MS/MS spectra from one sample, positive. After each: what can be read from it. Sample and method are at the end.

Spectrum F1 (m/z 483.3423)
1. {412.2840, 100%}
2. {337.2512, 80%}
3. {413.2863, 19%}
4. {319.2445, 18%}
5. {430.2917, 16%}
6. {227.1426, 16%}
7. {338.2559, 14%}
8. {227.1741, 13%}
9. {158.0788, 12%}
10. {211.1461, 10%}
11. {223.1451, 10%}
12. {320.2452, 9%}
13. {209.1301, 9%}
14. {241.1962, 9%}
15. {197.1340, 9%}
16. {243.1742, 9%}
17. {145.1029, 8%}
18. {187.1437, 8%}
Level 3: C26H43NO6 | [M+NH4]+ | glycocholic acid or isomer | O=C(O)CNC(=O)CCC(C)C1CCC2C3C(O)CC4CC(O)CCC4(C)C3CC(O)C12C. Observed at 279 s.
Annotated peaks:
- 412.2840: C26H38NO3+ (loss of H9NO3)
- 337.2512: C24H33O+
- 243.1742: C17H23O+
- 241.1962: C18H25+
- 227.1741: C12H23N2O2+
- 227.1426: C16H19O+
- 223.1451: C12H19N2O2+

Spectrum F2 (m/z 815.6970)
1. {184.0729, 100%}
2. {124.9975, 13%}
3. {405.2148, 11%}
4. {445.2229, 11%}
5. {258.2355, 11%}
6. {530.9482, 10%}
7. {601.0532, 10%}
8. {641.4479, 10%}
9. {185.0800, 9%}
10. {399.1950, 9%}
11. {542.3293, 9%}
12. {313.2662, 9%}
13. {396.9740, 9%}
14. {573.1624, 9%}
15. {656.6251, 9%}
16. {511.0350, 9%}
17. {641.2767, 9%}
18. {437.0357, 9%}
[M+H]+ of SM 42:1;O2, C47H95N2O6P (rule-based lipid annotation). Observed at 350 s.
Annotated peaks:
- 184.0729: C5H15NO4P+
- 124.9975: C4HN2O3+

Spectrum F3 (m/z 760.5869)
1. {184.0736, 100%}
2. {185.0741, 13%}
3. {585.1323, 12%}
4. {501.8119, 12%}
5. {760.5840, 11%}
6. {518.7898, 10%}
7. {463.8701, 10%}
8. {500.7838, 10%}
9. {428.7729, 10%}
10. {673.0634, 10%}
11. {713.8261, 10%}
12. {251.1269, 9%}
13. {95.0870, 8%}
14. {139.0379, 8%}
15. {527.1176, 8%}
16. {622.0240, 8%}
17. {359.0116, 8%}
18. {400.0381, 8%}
phosphatidylcholine; PC 34:1; C42H82NO8P; [M+H]+. Observed at 294 s.
Annotated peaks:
- 760.5840: C42H83NO8P+ (precursor)
- 251.1269: C14H19O4+
- 184.0736: C5H15NO4P+
- 139.0379: C7H7O3+

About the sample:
Source given for the study: Pseudomonas aeruginosa group
Mass spectrometer: maXis
Setting: pH 7.5
Material: sputum culture in artificial CF medium
Project: WinCF pH Experiments
